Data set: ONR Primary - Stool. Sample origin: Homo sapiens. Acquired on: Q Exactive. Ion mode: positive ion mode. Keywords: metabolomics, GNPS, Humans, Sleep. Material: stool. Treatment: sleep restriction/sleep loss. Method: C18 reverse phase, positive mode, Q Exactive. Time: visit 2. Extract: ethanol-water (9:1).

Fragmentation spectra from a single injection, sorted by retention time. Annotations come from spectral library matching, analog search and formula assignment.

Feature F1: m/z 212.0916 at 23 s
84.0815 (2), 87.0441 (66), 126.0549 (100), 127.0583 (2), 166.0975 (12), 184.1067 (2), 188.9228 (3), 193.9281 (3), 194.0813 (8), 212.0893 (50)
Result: Likely formula C10H13NO4 ([M+H]+, ion C10H14NO4+).
Candidates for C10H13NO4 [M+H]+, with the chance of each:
4-(3-hydroxy-2-methyl-4-oxo-1-pyridinyl)butanoic acid, Cc1c(O)c(=O)ccn1CCCC(=O)O: 12%
4-[5-hydroxy-2-(hydroxymethyl)pyridin-1-ium-1-yl]butanoate, O=C([O-])CCC[n+]1cc(O)ccc1CO: 4%
none of these: 84%
Peak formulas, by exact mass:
212.0893 C10H14NO4+ precursor
194.0813 C10H12NO3+ (loss of H2O)
126.0549 C6H8NO2+ (loss of C4H6O2)
87.0441 C4H7O2+

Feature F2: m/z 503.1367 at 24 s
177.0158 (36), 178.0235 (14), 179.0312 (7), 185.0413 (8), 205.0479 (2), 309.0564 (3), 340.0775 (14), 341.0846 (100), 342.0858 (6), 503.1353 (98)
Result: Likely formula C19H28O14 ([M+Na]+, ion C19H28NaO14+). Class: Organooxygen compounds.
Candidates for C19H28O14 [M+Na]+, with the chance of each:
COc1cc(O)cc(OC2OC(CO)C(O)C(O)C2O)c1OC1OC(CO)C(O)C(O)C1O (in silico): 11%
COc1c(OC2OC(CO)C(O)C(O)C2O)ccc(OC2OC(CO)C(O)C(O)C2O)c1O (in silico): 4%
COc1cc(OC2OC(CO)C(O)C(O)C2O)cc(O)c1OC1OC(CO)C(O)C(O)C1O (in silico): 4%
none of these: 81%
Peak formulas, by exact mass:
503.1353 C19H28NaO14+ precursor
341.0846 C13H18NaO9+
185.0413 C6H10NaO5+
179.0312 C7H8NaO4+
178.0235 C7H7NaO4+•
177.0158 C7H6NaO4+

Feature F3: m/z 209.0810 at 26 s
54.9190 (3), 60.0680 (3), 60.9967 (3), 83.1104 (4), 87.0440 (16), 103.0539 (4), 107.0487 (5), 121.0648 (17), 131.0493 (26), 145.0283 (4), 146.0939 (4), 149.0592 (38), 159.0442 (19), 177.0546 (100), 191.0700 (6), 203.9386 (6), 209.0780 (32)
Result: Composition C11H13O4+; not identified further.
Peak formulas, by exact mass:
191.0700 C11H11O3+ (loss of H2O)
177.0546 C10H9O3+ (loss of CH4O)
159.0442 C10H7O2+ (loss of CH6O2)
149.0592 C9H9O2+ (loss of C2H4O2)
131.0493 C9H7O+ (loss of C2H6O3)
121.0648 C8H9O+ (loss of C3H4O3)
107.0487 C7H7O+
103.0539 C8H7+
87.0440 C4H7O2+

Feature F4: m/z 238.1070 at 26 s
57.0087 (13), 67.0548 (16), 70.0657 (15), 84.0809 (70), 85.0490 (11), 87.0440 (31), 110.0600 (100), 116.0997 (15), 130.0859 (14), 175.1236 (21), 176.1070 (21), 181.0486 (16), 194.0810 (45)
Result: Composition C12H16NO4+; not identified further.
Peak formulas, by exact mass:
194.0810 C10H12NO3+ (loss of C2H4O)
181.0486 C9H9O4+ (loss of C3H7N)
176.1070 C11H14NO+ (loss of CH2O3)
130.0859 C6H12NO2+
110.0600 C6H8NO+
87.0440 C4H7O2+
84.0809 C5H10N+
70.0657 C4H8N+
67.0548 C5H7+

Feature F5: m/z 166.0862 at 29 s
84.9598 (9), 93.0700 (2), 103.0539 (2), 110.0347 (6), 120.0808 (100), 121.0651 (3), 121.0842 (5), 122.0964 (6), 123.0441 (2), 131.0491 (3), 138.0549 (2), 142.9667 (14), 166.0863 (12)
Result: Composition C9H12NO2+; not identified further. Class: Carboxylic acids and derivatives.
Peak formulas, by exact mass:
166.0863 C9H12NO2+ precursor
122.0964 C8H12N+ (loss of CO2)
120.0808 C8H10N+ (loss of CH2O2)

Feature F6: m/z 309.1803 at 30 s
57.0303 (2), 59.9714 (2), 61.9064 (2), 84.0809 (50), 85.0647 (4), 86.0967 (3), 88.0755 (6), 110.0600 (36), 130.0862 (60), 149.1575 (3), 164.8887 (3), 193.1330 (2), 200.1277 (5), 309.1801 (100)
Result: Tentative composition C16H25N2O4+.
Peak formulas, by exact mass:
309.1801 C16H25N2O4+ precursor
200.1277 C10H18NO3+
130.0862 C6H12NO2+
110.0600 C6H8NO+
88.0755 C4H10NO+
86.0967 C5H12N+
85.0647 C5H9O+
84.0809 C5H10N+

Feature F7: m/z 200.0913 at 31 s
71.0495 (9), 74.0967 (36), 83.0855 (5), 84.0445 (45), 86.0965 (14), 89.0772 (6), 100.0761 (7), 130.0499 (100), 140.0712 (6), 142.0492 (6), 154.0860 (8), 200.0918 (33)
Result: Composition C9H14NO4+; not identified further. Class: Carboxylic acids and derivatives.
Candidates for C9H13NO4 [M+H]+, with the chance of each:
5-oxo-1-(3-oxobutyl)pyrrolidine-2-carboxylic acid, CC(=O)CCN1C(=O)CCC1C(=O)O: 45%
1-butanoyl-5-oxopyrrolidine-2-carboxylic acid, CCCC(=O)N1C(=O)CCC1C(=O)O: 6%
1-(2-methylpropanoyl)-5-oxopyrrolidine-2-carboxylic acid, CC(C)C(=O)N1C(=O)CCC1C(=O)O: 5%
3-methyl-4-(3-oxobutyl)morpholine-2,5-dione, CC(=O)CCN1C(=O)COC(=O)C1C: 4%
O=C1CCC(C(=O)OCC=CCO)N1 (in silico): 3%
none of these: 37%
Peak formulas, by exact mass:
200.0918 C9H14NO4+ precursor
154.0860 C8H12NO2+ (loss of CH2O2)
142.0492 C6H8NO3+ (loss of C3H6O)
140.0712 C7H10NO2+ (loss of C2H4O2)
130.0499 C5H8NO3+ (loss of C4H6O)
100.0761 C5H10NO+
86.0965 C5H12N+
84.0445 C4H6NO+
83.0855 C6H11+
71.0495 C4H7O+

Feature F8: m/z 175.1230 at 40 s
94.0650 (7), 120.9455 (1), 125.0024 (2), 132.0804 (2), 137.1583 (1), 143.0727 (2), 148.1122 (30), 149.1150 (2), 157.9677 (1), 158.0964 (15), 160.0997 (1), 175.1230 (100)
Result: Likely formula C11H14N2 ([M+H]+, ion C11H15N2+).
Peak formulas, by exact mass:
175.1230 C11H15N2+ precursor
158.0964 C11H12N+ (loss of NH3)
148.1122 C10H14N+ (loss of HCN)
132.0804 C9H10N+ (loss of C2H5N)
94.0650 C6H8N+ (loss of C5H7N)

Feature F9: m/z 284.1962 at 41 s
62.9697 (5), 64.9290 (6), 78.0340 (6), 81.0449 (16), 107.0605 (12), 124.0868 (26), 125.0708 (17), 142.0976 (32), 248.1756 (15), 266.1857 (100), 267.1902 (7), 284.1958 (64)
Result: Likely formula C14H25N3O3 ([M+H]+, ion C14H26N3O3+).
Candidates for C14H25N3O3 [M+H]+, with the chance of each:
CCCCCC(O)CC(=O)NC(CO)Cc1cnc[nH]1 (in silico): 7%
CCC(O)CCCCC(=O)NC(CO)Cc1cnc[nH]1 (in silico): 3%
O=C(CCCCCCCO)NC(CO)Cc1cnc[nH]1 (in silico): 3%
none of these: 87%
Peak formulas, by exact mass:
284.1958 C14H26N3O3+ precursor
266.1857 C14H24N3O2+ (loss of H2O)
248.1756 C14H22N3O+ (loss of 2 H2O)
142.0976 C6H12N3O+
125.0708 C6H9N2O+
124.0868 C6H10N3+
107.0605 C6H7N2+
81.0449 C4H5N2+
78.0340 C5H4N+

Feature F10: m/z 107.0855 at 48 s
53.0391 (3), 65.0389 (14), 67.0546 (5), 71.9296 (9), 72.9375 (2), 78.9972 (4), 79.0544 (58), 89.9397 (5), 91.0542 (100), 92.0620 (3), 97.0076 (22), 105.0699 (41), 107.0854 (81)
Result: Composition C8H11+; not identified further.
Peak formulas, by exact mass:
107.0854 C8H11+ precursor
91.0542 C7H7+ (loss of CH4)
79.0544 C6H7+ (loss of C2H4)
67.0546 C5H7+ (loss of C3H4)
65.0389 C5H5+ (loss of C3H6)

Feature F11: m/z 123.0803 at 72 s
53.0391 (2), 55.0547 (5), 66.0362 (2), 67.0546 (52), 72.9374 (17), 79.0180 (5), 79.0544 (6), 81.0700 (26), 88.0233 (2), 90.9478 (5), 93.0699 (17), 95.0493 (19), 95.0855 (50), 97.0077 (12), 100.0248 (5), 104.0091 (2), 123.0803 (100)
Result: Composition C8H11O+; not identified further.
Peak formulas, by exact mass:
123.0803 C8H11O+ precursor
95.0855 C7H11+ (loss of CO)
95.0493 C6H7O+ (loss of C2H4)
93.0699 C7H9+ (loss of CH2O)
81.0700 C6H9+ (loss of C2H2O)
79.0544 C6H7+ (loss of C2H4O)
79.0180 C5H3O+ (loss of C3H8)
67.0546 C5H7+ (loss of C3H4O)
55.0547 C4H7+ (loss of C4H4O)
53.0391 C4H5+ (loss of C4H6O)

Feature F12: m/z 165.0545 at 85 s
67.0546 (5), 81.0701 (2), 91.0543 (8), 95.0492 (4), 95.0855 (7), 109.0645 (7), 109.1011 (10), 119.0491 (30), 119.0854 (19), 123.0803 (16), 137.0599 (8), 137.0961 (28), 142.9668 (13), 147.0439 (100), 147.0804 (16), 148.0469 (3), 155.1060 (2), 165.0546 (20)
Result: Composition C9H9O3+; not identified further. Class: Cinnamic acids and derivatives.
Peak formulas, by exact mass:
165.0546 C9H9O3+ precursor
147.0439 C9H7O2+ (loss of H2O)
137.0599 C8H9O2+ (loss of CO)
119.0491 C8H7O+ (loss of CH2O2)
109.0645 C7H9O+ (loss of C2O2)
91.0543 C7H7+ (loss of C2H2O3)
67.0546 C5H7+ (loss of C4H2O3)

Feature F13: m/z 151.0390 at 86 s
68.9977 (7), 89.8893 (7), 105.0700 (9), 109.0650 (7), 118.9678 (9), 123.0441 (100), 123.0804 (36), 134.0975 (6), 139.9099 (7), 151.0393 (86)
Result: Composition C8H7O3+; not identified further.
Candidates, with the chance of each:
2,6-bis(hydroxymethyl)cyclohexa-2,5-diene-1,4-dione, O=C1C=C(CO)C(=O)C(CO)=C1 as [M+H-H2O]+: 7%
4-methyl-3,6-dioxocyclohexa-1,4-diene-1-carbaldehyde, CC1=CC(=O)C(C=O)=CC1=O as [M+H]+: 4%
3,5-dihydroxy-4,6-dimethylcyclohexa-3,5-diene-1,2-dione, CC1=C(O)C(=O)C(=O)C(C)=C1O as [M+H-H2O]+: 3%
none of these: 86%
Peak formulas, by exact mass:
151.0393 C8H7O3+ precursor
123.0441 C7H7O2+ (loss of CO)
68.9977 C3HO2+ (loss of C5H6O)

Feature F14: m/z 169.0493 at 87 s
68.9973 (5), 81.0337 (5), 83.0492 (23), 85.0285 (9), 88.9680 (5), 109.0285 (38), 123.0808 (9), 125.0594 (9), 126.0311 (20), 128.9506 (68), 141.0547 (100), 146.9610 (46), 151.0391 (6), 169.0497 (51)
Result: Likely formula C8H8O4 ([M+H]+, ion C8H9O4+).
Candidates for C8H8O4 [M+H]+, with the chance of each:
2,6-Dimethoxyquinone, COC1=CC(=O)C=C(OC)C1=O: 17%
3-hydroxy-4-methoxy-6-oxocyclohexa-2,4-diene-1-carbaldehyde, COC1=CC(=O)C(C=O)C=C1O: 13%
none of these: 70%
Peak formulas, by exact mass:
169.0497 C8H9O4+ precursor
151.0391 C8H7O3+ (loss of H2O)
141.0547 C7H9O3+ (loss of CO)
126.0311 C6H6O3+•
125.0594 C7H9O2+ (loss of CO2)
109.0285 C6H5O2+ (loss of C2H4O2)
85.0285 C4H5O2+ (loss of C4H4O2)
83.0492 C5H7O+ (loss of C3H2O3)
81.0337 C5H5O+ (loss of C3H4O3)
68.9973 C3HO2+

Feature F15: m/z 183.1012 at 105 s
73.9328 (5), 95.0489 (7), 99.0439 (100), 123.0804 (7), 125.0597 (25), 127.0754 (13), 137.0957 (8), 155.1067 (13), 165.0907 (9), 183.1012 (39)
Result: Composition C10H15O3+; not identified further.
Peak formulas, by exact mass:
183.1012 C10H15O3+ precursor
165.0907 C10H13O2+ (loss of H2O)
155.1067 C9H15O2+ (loss of CO)
137.0957 C9H13O+ (loss of CH2O2)
127.0754 C7H11O2+ (loss of C3H4O)
125.0597 C7H9O2+ (loss of C3H6O)
123.0804 C8H11O+ (loss of C2H4O2)
99.0439 C5H7O2+ (loss of C5H8O)
95.0489 C6H7O+ (loss of C4H8O2)

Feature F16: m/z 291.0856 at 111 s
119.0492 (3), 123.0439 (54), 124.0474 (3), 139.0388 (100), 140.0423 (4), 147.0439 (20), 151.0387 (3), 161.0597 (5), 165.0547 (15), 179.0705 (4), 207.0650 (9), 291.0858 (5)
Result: C15H14O6, seen as [M+H]+. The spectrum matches epicatechin, Oc1cc(O)c2c(c1)OC(c1ccc(O)c(O)c1)C(O)C2 (MSI level 2). Alternative with the same formula: 3`,4,4`,5,7-Pentahydroxyflavan (Oc1cc(O)c2c(c1)OC(c1ccc(O)c(O)c1)CC2O). (Phenylpropanoids and polyketides / Flavonoids).
Peak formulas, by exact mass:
291.0858 C15H15O6+ precursor
207.0650 C11H11O4+ (loss of C4H4O2)
179.0705 C10H11O3+
165.0547 C9H9O3+
161.0597 C10H9O2+
151.0387 C8H7O3+
147.0439 C9H7O2+
139.0388 C7H7O3+
123.0439 C7H7O2+
119.0492 C8H7O+

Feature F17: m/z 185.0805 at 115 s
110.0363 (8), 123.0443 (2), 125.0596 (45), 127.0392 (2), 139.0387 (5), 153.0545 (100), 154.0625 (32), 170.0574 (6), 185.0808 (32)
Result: Level 2: 3,4,5-Trimethoxyphenol | C9H12O4 | [M+H]+ | c1(O)cc(OC)c(OC)c(OC)c1. (Phenols).
Peak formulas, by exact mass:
185.0808 C9H13O4+ precursor
154.0625 C8H10O3+•
153.0545 C8H9O3+ (loss of CH4O)
139.0387 C7H7O3+ (loss of C2H6O)
127.0392 C6H7O3+ (loss of C3H6O)
125.0596 C7H9O2+ (loss of C2H4O2)
123.0443 C7H7O2+ (loss of C2H6O2)

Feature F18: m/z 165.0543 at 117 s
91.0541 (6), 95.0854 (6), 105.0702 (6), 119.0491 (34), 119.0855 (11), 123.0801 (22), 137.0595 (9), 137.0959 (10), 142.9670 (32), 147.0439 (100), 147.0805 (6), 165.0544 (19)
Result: Composition C9H9O3+; not identified further. Class: Cinnamic acids and derivatives.
Peak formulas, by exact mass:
165.0544 C9H9O3+ precursor
147.0439 C9H7O2+ (loss of H2O)
137.0595 C8H9O2+ (loss of CO)
119.0491 C8H7O+ (loss of CH2O2)
91.0541 C7H7+ (loss of C2H2O3)

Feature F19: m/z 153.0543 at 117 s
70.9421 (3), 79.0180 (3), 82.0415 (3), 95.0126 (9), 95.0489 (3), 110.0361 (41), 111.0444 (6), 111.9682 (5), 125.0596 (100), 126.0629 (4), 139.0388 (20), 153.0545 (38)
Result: Composition C8H9O3+; not identified further. Possibly formed in the source.
Peak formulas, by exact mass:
153.0545 C8H9O3+ precursor
139.0388 C7H7O3+ (loss of CH2)
125.0596 C7H9O2+ (loss of CO)
111.0444 C6H7O2+ (loss of C2H2O)
110.0361 C6H6O2+•
95.0126 C5H3O2+ (loss of C3H6O)

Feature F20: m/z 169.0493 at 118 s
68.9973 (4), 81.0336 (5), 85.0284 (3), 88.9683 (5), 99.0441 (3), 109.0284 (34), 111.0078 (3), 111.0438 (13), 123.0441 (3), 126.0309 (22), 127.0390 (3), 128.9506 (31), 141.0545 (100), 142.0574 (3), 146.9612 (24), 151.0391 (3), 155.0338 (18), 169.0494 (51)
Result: Likely formula C8H8O4 ([M+H]+, ion C8H9O4+). Class: Organooxygen compounds.
Candidates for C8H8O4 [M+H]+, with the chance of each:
2,6-Dimethoxyquinone, COC1=CC(=O)C=C(OC)C1=O: 30%
2,5-Dimethoxy-1,4-benzoquinone, COC1=CC(=O)C(OC)=CC1=O: 13%
4,5-dimethoxycyclohexa-3,5-diene-1,2-dione, COC1=CC(=O)C(=O)C=C1OC: 13%
3,5-dimethoxycyclohexa-3,5-diene-1,2-dione, COC1=CC(=O)C(=O)C(OC)=C1: 8%
none of these: 36%
Peak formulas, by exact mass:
169.0494 C8H9O4+ precursor
155.0338 C7H7O4+ (loss of CH2)
141.0545 C7H9O3+ (loss of CO)
126.0309 C6H6O3+•
111.0438 C6H7O2+ (loss of C2H2O2)
109.0284 C6H5O2+ (loss of C2H4O2)
81.0336 C5H5O+ (loss of C3H4O3)

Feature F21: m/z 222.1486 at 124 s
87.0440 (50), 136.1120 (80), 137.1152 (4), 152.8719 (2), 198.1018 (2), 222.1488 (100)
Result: Composition C13H20NO2+; not identified further.
Peak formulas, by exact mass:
222.1488 C13H20NO2+ precursor
136.1120 C9H14N+ (loss of C4H6O2)
87.0440 C4H7O2+

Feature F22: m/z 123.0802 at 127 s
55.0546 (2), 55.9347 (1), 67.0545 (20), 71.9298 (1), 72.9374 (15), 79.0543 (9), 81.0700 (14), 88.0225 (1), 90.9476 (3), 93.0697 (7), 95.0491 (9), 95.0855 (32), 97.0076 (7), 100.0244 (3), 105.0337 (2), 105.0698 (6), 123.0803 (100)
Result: Composition C8H11O+; not identified further.
Peak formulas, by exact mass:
123.0803 C8H11O+ precursor
105.0698 C8H9+ (loss of H2O)
95.0855 C7H11+ (loss of CO)
95.0491 C6H7O+ (loss of C2H4)
93.0697 C7H9+ (loss of CH2O)
81.0700 C6H9+ (loss of C2H2O)
79.0543 C6H7+ (loss of C2H4O)
67.0545 C5H7+ (loss of C3H4O)
55.0546 C4H7+ (loss of C4H4O)

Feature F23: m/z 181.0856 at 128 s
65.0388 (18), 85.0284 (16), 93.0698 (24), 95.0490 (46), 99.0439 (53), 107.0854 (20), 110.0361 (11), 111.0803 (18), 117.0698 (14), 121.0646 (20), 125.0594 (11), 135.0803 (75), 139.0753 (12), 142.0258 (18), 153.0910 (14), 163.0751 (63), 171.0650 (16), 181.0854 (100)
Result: Composition C10H13O3+; not identified further.
Peak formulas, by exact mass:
181.0854 C10H13O3+ precursor
163.0751 C10H11O2+ (loss of H2O)
153.0910 C9H13O2+ (loss of CO)
139.0753 C8H11O2+ (loss of C2H2O)
135.0803 C9H11O+ (loss of CH2O2)
125.0594 C7H9O2+ (loss of C3H4O)
121.0646 C8H9O+ (loss of C2H4O2)
117.0698 C9H9+ (loss of CH2O2 + H2O)
111.0803 C7H11O+ (loss of C3H2O2)
110.0361 C6H6O2+•
107.0854 C8H11+ (loss of C2H2O3)
99.0439 C5H7O2+ (loss of C5H6O)
95.0490 C6H7O+ (loss of C4H6O2)
93.0698 C7H9+ (loss of C3H4O3)
85.0284 C4H5O2+ (loss of C6H8O)
65.0388 C5H5+

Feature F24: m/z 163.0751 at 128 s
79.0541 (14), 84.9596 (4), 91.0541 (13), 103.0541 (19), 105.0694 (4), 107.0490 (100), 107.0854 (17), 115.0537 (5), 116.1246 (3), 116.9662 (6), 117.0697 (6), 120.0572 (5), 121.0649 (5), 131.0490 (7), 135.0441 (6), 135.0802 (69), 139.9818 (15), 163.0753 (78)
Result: Composition C10H11O2+; not identified further. Possibly formed in the source.
Peak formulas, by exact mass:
163.0753 C10H11O2+ precursor
135.0802 C9H11O+ (loss of CO)
135.0441 C8H7O2+ (loss of C2H4)
131.0490 C9H7O+ (loss of CH4O)
121.0649 C8H9O+ (loss of C2H2O)
117.0697 C9H9+ (loss of CH2O2)
115.0537 C9H7+ (loss of CH4O2)
107.0854 C8H11+ (loss of C2O2)
107.0490 C7H7O+ (loss of C3H4O)
105.0694 C8H9+ (loss of C2H2O2)
103.0541 C8H7+ (loss of C2H4O2)
91.0541 C7H7+ (loss of C3H4O2)
79.0541 C6H7+ (loss of C4H4O2)

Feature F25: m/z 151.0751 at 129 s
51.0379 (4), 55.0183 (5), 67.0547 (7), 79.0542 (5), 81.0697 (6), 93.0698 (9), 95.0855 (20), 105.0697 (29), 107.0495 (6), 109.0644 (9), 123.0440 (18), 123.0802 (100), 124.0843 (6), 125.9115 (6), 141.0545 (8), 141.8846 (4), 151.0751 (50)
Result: Composition C9H11O2+; not identified further. Possibly formed in the source.
Peak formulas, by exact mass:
151.0751 C9H11O2+ precursor
123.0802 C8H11O+ (loss of CO)
123.0440 C7H7O2+ (loss of C2H4)
109.0644 C7H9O+ (loss of C2H2O)
107.0495 C7H7O+ (loss of C2H4O)
105.0697 C8H9+ (loss of CH2O2)
95.0855 C7H11+ (loss of C2O2)
93.0698 C7H9+ (loss of C2H2O2)
81.0697 C6H9+ (loss of C3H2O2)
79.0542 C6H7+ (loss of C3H4O2)
67.0547 C5H7+ (loss of C4H4O2)
55.0183 C3H3O+ (loss of C6H8O)

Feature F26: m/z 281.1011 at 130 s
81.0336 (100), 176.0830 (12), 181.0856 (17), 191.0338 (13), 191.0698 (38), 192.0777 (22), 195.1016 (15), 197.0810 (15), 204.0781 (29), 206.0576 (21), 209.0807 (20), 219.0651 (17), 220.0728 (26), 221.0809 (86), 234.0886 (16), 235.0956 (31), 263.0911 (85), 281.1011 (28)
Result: Composition C14H17O6+; not identified further.
Peak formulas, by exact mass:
281.1011 C14H17O6+ precursor
263.0911 C14H15O5+ (loss of H2O)
235.0956 C13H15O4+ (loss of CH2O2)
234.0886 C13H14O4+•
221.0809 C12H13O4+ (loss of C2H4O2)
220.0728 C12H12O4+•
219.0651 C12H11O4+ (loss of C2H6O2)
209.0807 C11H13O4+ (loss of C3H4O2)
206.0576 C11H10O4+•
204.0781 C12H12O3+•
197.0810 C10H13O4+ (loss of C4H4O2)
195.1016 C11H15O3+ (loss of C3H2O3)
192.0777 C11H12O3+•
191.0698 C11H11O3+ (loss of C3H6O3)
191.0338 C10H7O4+ (loss of C4H10O2)
181.0856 C10H13O3+
176.0830 C11H12O2+•
81.0336 C5H5O+

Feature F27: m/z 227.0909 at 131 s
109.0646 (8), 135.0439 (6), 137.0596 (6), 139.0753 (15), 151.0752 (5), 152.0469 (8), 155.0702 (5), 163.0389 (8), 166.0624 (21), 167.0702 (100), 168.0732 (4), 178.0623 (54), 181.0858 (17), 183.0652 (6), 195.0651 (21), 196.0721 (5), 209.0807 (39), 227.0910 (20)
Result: Composition C11H15O5+; not identified further.
Peak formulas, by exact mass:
227.0910 C11H15O5+ precursor
209.0807 C11H13O4+ (loss of H2O)
195.0651 C10H11O4+ (loss of CH4O)
183.0652 C9H11O4+ (loss of C2H4O)
181.0858 C10H13O3+ (loss of CH2O2)
178.0623 C10H10O3+•
167.0702 C9H11O3+ (loss of C2H4O2)
166.0624 C9H10O3+•
163.0389 C9H7O3+ (loss of C2H8O2)
155.0702 C8H11O3+ (loss of C3H4O2)
151.0752 C9H11O2+ (loss of C2H4O3)
139.0753 C8H11O2+ (loss of C3H4O3)
137.0596 C8H9O2+ (loss of C3H6O3)
135.0439 C8H7O2+ (loss of C3H8O3)
109.0646 C7H9O+

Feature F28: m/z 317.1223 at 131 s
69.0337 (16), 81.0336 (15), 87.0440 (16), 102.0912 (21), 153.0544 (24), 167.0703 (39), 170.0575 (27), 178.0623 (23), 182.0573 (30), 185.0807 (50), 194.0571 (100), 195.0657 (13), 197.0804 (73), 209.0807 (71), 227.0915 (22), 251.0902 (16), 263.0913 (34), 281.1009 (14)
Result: Likely formula C14H20O8 ([M+H]+, ion C14H21O8+).
Peak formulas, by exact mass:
281.1009 C14H17O6+ (loss of 2 H2O)
263.0913 C14H15O5+ (loss of 3 H2O)
227.0915 C11H15O5+ (loss of C3H6O3)
209.0807 C11H13O4+
197.0804 C10H13O4+
195.0657 C10H11O4+
194.0571 C10H10O4+•
185.0807 C9H13O4+
182.0573 C9H10O4+•
178.0623 C10H10O3+•
170.0575 C8H10O4+•
167.0703 C9H11O3+
153.0544 C8H9O3+
87.0440 C4H7O2+
81.0336 C5H5O+
69.0337 C4H5O+

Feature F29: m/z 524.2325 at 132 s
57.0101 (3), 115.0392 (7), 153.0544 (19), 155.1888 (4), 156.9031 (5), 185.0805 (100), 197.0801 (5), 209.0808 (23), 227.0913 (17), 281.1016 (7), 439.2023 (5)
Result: Likely formula C22H34O13 ([M+NH4]+, ion C22H38NO13+).
Peak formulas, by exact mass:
281.1016 C14H17O6+
227.0913 C11H15O5+
209.0808 C11H13O4+
197.0801 C10H13O4+
185.0805 C9H13O4+
153.0544 C8H9O3+
115.0392 C5H7O3+
